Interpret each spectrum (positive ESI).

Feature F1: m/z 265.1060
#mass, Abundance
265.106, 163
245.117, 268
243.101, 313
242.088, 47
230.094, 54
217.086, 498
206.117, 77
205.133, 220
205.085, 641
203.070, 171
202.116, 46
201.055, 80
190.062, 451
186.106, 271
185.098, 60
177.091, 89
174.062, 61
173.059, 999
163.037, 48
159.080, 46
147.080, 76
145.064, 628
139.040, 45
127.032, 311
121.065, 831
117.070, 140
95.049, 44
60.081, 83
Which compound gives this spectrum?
The ion is C14H17O5+. Eluted at 7.8 min.
Possible structures for C14H16O5 [M+H]+ (probability): 14% COC(=O)C12C=CC(=O)C3(OC)OCC(C=CC1)C23 | 4% COC(=O)C1=CC(=O)C2(OC)OCC3C=CCC1C32 | 82% other
Peak formulas, by exact mass: 95.049 C6H7O+ | 117.070 C9H9+ | 121.065 C8H9O+ | 145.064 C10H9O+ | 147.080 C10H11O+ | 159.080 C11H11O+ | 173.059 C11H9O2+ | 177.091 C11H13O2+ | 190.062 C11H10O3+• | 201.055 C12H9O3+ | 203.070 C12H11O3+ | 205.085 C12H13O3+ | 217.086 C13H13O3+ | 265.106 C14H17O5+ precursor

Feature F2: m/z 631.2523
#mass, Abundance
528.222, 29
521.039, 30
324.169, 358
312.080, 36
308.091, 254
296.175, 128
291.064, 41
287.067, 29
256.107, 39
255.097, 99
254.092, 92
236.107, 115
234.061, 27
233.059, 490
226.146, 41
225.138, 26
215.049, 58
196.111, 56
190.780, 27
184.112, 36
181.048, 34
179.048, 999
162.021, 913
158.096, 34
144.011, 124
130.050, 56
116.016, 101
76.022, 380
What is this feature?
The ion is C29H39N6O8S+. Class: Carboxylic acids and derivatives. Eluted at 7.8 min.
Peak formulas, by exact mass: 76.022 C2H6NS+ | 116.016 C4H6NOS+ | 130.050 C5H8NO3+ | 144.011 C5H6NO2S+ | 162.021 C5H8NO3S+ | 255.097 C11H15N2O5+

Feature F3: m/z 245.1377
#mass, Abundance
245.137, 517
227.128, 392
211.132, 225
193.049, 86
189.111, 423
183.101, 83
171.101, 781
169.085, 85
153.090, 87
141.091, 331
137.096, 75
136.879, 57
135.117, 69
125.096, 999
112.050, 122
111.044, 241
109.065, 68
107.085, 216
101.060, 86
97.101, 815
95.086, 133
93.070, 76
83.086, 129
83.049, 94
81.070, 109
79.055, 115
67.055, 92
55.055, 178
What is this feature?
Not annotated. Eluted at 7.9 min.

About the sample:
Organisms in the study include: Bacteria, Fungi
Instrument: Q Exactive Plus
Sample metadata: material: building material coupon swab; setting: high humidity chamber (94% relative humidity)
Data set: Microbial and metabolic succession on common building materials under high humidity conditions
